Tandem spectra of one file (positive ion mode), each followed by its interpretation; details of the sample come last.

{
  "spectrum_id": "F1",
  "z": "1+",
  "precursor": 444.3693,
  "ions": [[57.0687, 49], [60.0805, 137, "C3H10N+"], [71.0843, 35], [85.0283, 1000, "C4H5O2+"], [86.0322, 33], [121.0947, 23], [123.1149, 31], [144.1000, 58], [145.0506, 63], [213.1863, 26], [248.2422, 30], [253.1342, 36], [255.1448, 26], [444.3684, 784, "precursor"]]
}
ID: CAR 18:0;O, C25H49NO5, [M+H]+; acylcarnitine by its class-specific fragments. Only the carbons, unsaturation and extra oxygens of the chain are known. It comes off at 15.4 min.

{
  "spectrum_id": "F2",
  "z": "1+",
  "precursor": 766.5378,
  "ions": [[71.0844, 144], [85.1012, 138, "C6H13+"], [89.0595, 1000], [131.0718, 82], [133.0859, 666], [159.0926, 66], [175.0961, 81, "C8H15O4+"], [177.1119, 236], [247.2048, 107, "C17H27O+"], [291.2350, 161], [339.2883, 189, "C21H39O3+"], [340.2927, 71], [625.5168, 320], [626.5188, 272]]
}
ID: Lipid: PE 38:5 (C43H76NO8P, [M+H]+). Sum composition; the individual chains are not resolved. It comes off at 15.5 min.

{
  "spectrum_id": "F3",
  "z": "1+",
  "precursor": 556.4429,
  "ions": [[57.0704, 89, "C4H9+"], [59.0488, 1000, "C3H7O+"], [60.0513, 74], [71.0864, 37], [89.0605, 34], [101.0982, 31], [115.1121, 233, "C7H15O+"], [117.0898, 104], [133.0867, 45, "C6H13O3+"], [173.1541, 202, "C10H21O2+"], [175.1300, 41], [177.1116, 45, "C8H17O4+"], [239.1429, 35], [387.2886, 31]]
}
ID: C28H62NO9+; most likely C28H58O9 as [M+NH4]+. No structure assigned. Class: Organooxygen compounds. (p = 0.95). It comes off at 15.5 min.
Candidates for C28H58O9 [M+NH4]+, with the chance of each: CCCCOCC(C)OCC(C)OCC(C)OCC(C)OCC(C)OCC(C)OCC(C)OCC(C)O, p=49% | CCCCOC(C)COC(C)COC(C)COC(C)COC(C)COC(C)COC(C)COC(C)CO, p=8% | not listed, p=43%

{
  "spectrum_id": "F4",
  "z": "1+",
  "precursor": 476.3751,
  "ions": [[60.0803, 278, "C3H10N+"], [67.0534, 107, "C5H7+"], [69.0704, 69, "C5H9+"], [81.0694, 209, "C6H9+"], [85.0281, 747, "C4H5O2+"], [93.0698, 133, "C7H9+"], [95.0853, 193, "C7H11+"], [105.0717, 60], [107.0870, 59], [121.0996, 89], [123.1154, 69], [144.1017, 68, "C7H14NO2+"], [337.2726, 233, "C21H37O3+ (loss of C8H13NO)"], [476.3737, 1000, "precursor"]]
}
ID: Lipid: CAR 22:4 (C29H49NO4, [M+H]+). The chain is known only by its carbons and double bonds. It comes off at 15.5 min.

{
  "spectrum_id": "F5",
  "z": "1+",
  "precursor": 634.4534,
  "ions": [[57.0697, 155, "C4H9+"], [71.0853, 146, "C5H11+"], [85.1024, 125], [87.0431, 162, "C4H7O2+"], [89.0594, 1000, "C4H9O2+"], [121.0647, 92, "C8H9O+"], [131.0678, 130], [133.0852, 834, "C6H13O3+"], [165.0898, 116, "C10H13O2+"], [177.1123, 254, "C8H17O4+"], [247.2072, 103], [265.1620, 132], [291.2305, 233, "C19H31O2+"], [292.2364, 96]]
}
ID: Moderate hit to Nonoxynol-9, CCCCCCCCCc1ccc(OCCOCCOCCOCCOCCOCCOCCOCCOCCO)cc1; C33H60O10 as [M+NH4]+. The formula is firmer than the structure. Class: Benzenoids > Phenol ethers. It comes off at 15.5 min.

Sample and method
Species: Homo sapiens
Acquired on: 6545 Q-TOF LC/MS
Preparation in this study: 5 million A549 cells extracted with cold methanol/water, lyophilized, redissolved in acetonitrile/water; Agilent 1290 UHPLC with Poroshell 120 SB-C18 column, Agilent 6545 Q-TOF.
Strain: A549
Material: lung cancer cell lysate
Study: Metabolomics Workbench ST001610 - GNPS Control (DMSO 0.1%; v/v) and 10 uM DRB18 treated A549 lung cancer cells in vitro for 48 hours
